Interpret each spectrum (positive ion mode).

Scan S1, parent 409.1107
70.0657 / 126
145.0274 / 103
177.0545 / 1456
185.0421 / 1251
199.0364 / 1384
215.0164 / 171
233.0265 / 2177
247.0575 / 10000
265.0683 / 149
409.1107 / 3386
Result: C17H22NaO10+; most likely C17H22O10 as [M+Na]+. No structure assigned. Eluted at 238 s.
Peaks:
- 177.0545 = C10H9O3+
- 185.0421 = C6H10NaO5+
- 199.0364 = C10H8NaO3+
- 233.0265 = C6H10NaO8+
- 247.0575 = C11H12NaO5+
- 409.1107 = C17H22NaO10+ (precursor)

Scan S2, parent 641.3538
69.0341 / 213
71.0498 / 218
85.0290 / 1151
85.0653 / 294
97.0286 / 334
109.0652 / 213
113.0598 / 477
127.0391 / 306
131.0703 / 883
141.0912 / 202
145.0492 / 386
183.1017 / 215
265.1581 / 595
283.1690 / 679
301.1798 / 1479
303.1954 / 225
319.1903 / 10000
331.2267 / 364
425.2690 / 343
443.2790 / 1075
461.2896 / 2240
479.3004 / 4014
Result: C33H53O12+; most likely C33H52O12 as [M+H]+. No structure assigned. Likely class: Steroids and steroid derivatives. Eluted at 241 s.
Peaks:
- 85.0290 = C4H5O2+
- 113.0598 = C6H9O2+
- 131.0703 = C6H11O3+
- 265.1581 = C19H21O+
- 283.1690 = C19H23O2+
- 301.1798 = C19H25O3+
- 319.1903 = C19H27O4+
- 443.2790 = C27H39O5+
- 461.2896 = C27H41O6+
- 479.3004 = C27H43O7+

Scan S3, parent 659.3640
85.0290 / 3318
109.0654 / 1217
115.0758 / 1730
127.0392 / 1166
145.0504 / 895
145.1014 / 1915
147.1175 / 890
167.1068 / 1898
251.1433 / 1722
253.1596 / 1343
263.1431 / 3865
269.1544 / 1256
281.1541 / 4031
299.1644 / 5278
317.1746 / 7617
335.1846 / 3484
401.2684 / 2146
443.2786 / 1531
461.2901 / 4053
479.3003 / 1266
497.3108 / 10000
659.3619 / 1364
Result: C33H55O13+; most likely C33H54O13 as [M+H]+. No structure assigned. Likely class: Steroids and steroid derivatives. Eluted at 240 s.
Peaks:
- 85.0290 = C4H5O2+
- 109.0654 = C7H9O+
- 115.0758 = C6H11O2+
- 127.0392 = C6H7O3+
- 145.0504 = C6H9O4+
- 145.1014 = C11H13+
- 147.1175 = C11H15+
- 167.1068 = C10H15O2+
- 251.1433 = C18H19O+
- 253.1596 = C18H21O+
- 263.1431 = C19H19O+
- 269.1544 = C18H21O2+
- 281.1541 = C19H21O2+
- 299.1644 = C19H23O3+
- 317.1746 = C19H25O4+
- 335.1846 = C19H27O5+
- 401.2684 = C25H37O4+
- 461.2901 = C27H41O6+
- 479.3003 = C27H43O7+
- 497.3108 = C27H45O8+
- 659.3619 = C33H55O13+ (precursor)

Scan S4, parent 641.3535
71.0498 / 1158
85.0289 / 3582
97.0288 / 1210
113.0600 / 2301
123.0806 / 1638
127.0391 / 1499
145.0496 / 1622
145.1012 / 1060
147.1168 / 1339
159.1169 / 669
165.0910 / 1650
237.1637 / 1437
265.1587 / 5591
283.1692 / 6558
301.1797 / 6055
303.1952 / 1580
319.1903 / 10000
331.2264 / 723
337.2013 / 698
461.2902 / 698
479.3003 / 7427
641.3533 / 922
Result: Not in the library, but it fragments like (1beta,3beta,9xi,11alpha,14xi)-1,3,11-Trihydroxyfurosta-5,20(22),25-trien-27-yl beta-D-glucopyranoside (C=C(CCC1=C(C)C2C(CC3C4CC=C5CC(O)CC(O)C5(C)C4C(O)CC32C)O1)COC1OC(CO)C(O)C(O)C1O) offset by +34.0055 = +H2O2. So [M+H]+ of C33H52O12. Treat the relationship as a lead only. Eluted at 242 s.
Peaks:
- 71.0498 = C4H7O+
- 85.0289 = C4H5O2+
- 97.0288 = C5H5O2+
- 113.0600 = C6H9O2+
- 123.0806 = C8H11O+
- 127.0391 = C6H7O3+
- 145.0496 = C6H9O4+
- 145.1012 = C11H13+
- 147.1168 = C11H15+
- 159.1169 = C12H15+
- 165.0910 = C10H13O2+
- 283.1692 = C19H23O2+
- 301.1797 = C19H25O3+
- 303.1952 = C19H27O3+
- 319.1903 = C19H27O4+
- 331.2264 = C21H31O3+
- 337.2013 = C19H29O5+
- 461.2902 = C27H41O6+
- 479.3003 = C27H43O7+
- 641.3533 = C33H53O12+ (precursor)

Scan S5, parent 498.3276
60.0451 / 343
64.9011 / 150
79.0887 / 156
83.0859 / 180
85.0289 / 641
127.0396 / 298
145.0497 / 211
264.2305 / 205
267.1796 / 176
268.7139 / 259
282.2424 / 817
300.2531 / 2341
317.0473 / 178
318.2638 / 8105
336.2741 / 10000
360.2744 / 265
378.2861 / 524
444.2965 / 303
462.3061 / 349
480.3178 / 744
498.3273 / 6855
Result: Composition C23H48NO10+; not identified further. Likely class: Fatty Acyls. Eluted at 238 s.
Peaks:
- 85.0289 = C4H5O2+
- 300.2531 = C17H34NO3+
- 318.2638 = C17H36NO4+
- 336.2741 = C17H38NO5+
- 378.2861 = C19H40NO6+
- 480.3178 = C23H46NO9+
- 498.3273 = C23H48NO10+ (precursor)

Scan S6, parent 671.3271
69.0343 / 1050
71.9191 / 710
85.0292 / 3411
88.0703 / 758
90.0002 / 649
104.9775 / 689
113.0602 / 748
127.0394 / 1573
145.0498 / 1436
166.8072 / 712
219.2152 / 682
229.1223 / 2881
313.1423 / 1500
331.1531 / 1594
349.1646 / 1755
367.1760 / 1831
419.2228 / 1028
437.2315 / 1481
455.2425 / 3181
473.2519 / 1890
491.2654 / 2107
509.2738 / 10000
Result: C33H51O14+; most likely C33H50O14 as [M+H]+. No structure assigned. Eluted at 243 s.
Peaks:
- 69.0343 = C4H5O+
- 85.0292 = C4H5O2+
- 113.0602 = C6H9O2+
- 127.0394 = C6H7O3+
- 145.0498 = C6H9O4+
- 229.1223 = C15H17O2+
- 349.1646 = C19H25O6+
- 367.1760 = C19H27O7+
- 491.2654 = C27H39O8+
- 509.2738 = C27H41O9+

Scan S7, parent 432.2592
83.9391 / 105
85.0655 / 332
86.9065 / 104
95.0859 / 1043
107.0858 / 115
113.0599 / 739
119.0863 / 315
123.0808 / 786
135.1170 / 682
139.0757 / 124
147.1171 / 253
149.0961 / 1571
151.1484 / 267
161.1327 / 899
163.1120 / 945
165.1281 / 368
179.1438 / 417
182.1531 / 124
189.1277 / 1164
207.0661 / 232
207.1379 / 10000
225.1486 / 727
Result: C21H38NO8+; most likely C21H34O8 as [M+NH4]+. No structure assigned. Eluted at 236 s.
Peaks:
- 95.0859 = C7H11+
- 113.0599 = C6H9O2+
- 123.0808 = C8H11O+
- 135.1170 = C10H15+
- 149.0961 = C10H13O+
- 161.1327 = C12H17+
- 163.1120 = C11H15O+
- 179.1438 = C12H19O+
- 189.1277 = C13H17O+
- 207.1379 = C13H19O2+
- 225.1486 = C13H21O3+

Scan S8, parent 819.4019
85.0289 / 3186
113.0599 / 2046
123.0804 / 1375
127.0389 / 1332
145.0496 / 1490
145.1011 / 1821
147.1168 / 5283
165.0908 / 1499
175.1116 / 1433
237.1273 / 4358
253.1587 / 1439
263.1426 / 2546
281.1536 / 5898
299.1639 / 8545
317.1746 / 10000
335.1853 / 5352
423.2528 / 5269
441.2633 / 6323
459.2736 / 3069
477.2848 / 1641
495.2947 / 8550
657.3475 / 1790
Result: C39H63O18+; most likely C39H62O18 as [M+H]+. No structure assigned. Likely class: Steroids and steroid derivatives. Eluted at 241 s.
Peaks:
- 85.0289 = C4H5O2+
- 113.0599 = C6H9O2+
- 123.0804 = C8H11O+
- 127.0389 = C6H7O3+
- 145.0496 = C6H9O4+
- 145.1011 = C11H13+
- 147.1168 = C11H15+
- 165.0908 = C10H13O2+
- 175.1116 = C12H15O+
- 237.1273 = C17H17O+
- 253.1587 = C18H21O+
- 263.1426 = C19H19O+
- 281.1536 = C19H21O2+
- 299.1639 = C19H23O3+
- 317.1746 = C19H25O4+
- 335.1853 = C19H27O5+
- 423.2528 = C27H35O4+
- 441.2633 = C27H37O5+
- 459.2736 = C27H39O6+
- 477.2848 = C27H41O7+
- 495.2947 = C27H43O8+
- 657.3475 = C33H53O13+

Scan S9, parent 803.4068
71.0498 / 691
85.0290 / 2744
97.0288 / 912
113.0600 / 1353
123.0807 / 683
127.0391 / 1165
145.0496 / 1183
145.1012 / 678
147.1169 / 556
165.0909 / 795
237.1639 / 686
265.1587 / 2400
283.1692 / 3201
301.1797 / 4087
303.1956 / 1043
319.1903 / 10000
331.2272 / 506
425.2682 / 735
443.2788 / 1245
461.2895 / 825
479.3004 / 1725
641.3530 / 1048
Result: Composition C39H63O17+; not identified further. Likely class: Steroids and steroid derivatives. Eluted at 242 s.
Peaks:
- 71.0498 = C4H7O+
- 85.0290 = C4H5O2+
- 97.0288 = C5H5O2+
- 113.0600 = C6H9O2+
- 123.0807 = C8H11O+
- 127.0391 = C6H7O3+
- 145.0496 = C6H9O4+
- 145.1012 = C11H13+
- 147.1169 = C11H15+
- 165.0909 = C10H13O2+
- 237.1639 = C18H21+
- 265.1587 = C19H21O+
- 283.1692 = C19H23O2+
- 301.1797 = C19H25O3+
- 303.1956 = C19H27O3+
- 319.1903 = C19H27O4+
- 331.2272 = C21H31O3+
- 425.2682 = C27H37O4+
- 443.2788 = C27H39O5+
- 461.2895 = C27H41O6+
- 479.3004 = C27H43O7+
- 641.3530 = C33H53O12+

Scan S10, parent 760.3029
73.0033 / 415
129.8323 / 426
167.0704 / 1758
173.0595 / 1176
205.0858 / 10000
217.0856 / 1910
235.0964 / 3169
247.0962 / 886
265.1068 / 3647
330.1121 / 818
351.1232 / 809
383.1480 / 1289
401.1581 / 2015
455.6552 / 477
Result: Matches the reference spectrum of Eleutheroside E. Formula C34H46O18, ion [M+NH4]+, structure COc1cc(C2OCC3C(c4cc(OC)c(OC5OC(CO)C(O)C(O)C5O)c(OC)c4)OCC23)cc(OC)c1OC1OC(CO)C(O)C(O)C1O. No standard was run, so an isomer is possible. (Lignan glycosides). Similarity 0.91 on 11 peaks. Eluted at 240 s.
Peaks:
- 167.0704 = C9H11O3+
- 173.0595 = C11H9O2+
- 205.0858 = C12H13O3+
- 217.0856 = C13H13O3+
- 235.0964 = C13H15O4+
- 247.0962 = C14H15O4+
- 265.1068 = C14H17O5+
- 330.1121 = C21H16NO3+
- 351.1232 = C21H19O5+
- 383.1480 = C22H23O6+

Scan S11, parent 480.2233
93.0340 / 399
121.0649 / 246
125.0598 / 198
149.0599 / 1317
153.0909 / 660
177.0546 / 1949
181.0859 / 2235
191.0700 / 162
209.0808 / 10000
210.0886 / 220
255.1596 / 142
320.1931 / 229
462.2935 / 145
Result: C24H34NO9+; most likely C24H30O9 as [M+NH4]+. No structure assigned. Eluted at 241 s.
Peaks:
- 149.0599 = C9H9O2+
- 153.0909 = C9H13O2+
- 177.0546 = C10H9O3+
- 181.0859 = C10H13O3+
- 209.0808 = C11H13O4+

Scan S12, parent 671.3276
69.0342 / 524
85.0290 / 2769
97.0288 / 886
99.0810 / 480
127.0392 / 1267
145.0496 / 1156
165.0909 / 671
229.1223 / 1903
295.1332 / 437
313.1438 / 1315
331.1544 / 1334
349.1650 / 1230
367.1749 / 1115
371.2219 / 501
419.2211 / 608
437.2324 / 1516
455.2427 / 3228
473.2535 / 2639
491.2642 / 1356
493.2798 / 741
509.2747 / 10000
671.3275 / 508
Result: C33H51O14+; most likely C33H50O14 as [M+H]+. No structure assigned. Eluted at 241 s.
Peaks:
- 69.0342 = C4H5O+
- 85.0290 = C4H5O2+
- 97.0288 = C5H5O2+
- 99.0810 = C6H11O+
- 127.0392 = C6H7O3+
- 145.0496 = C6H9O4+
- 165.0909 = C10H13O2+
- 229.1223 = C15H17O2+
- 295.1332 = C19H19O3+
- 313.1438 = C19H21O4+
- 331.1544 = C19H23O5+
- 349.1650 = C19H25O6+
- 367.1749 = C19H27O7+
- 371.2219 = C23H31O4+
- 473.2535 = C27H37O7+
- 491.2642 = C27H39O8+
- 493.2798 = C27H41O8+
- 509.2747 = C27H41O9+
- 671.3275 = C33H51O14+ (precursor)

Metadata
Organism: Rohdea japonica
Acquired on: Orbitrap Fusion
Setting: botanical garden, adult live plants
Material: leaf
Dataset: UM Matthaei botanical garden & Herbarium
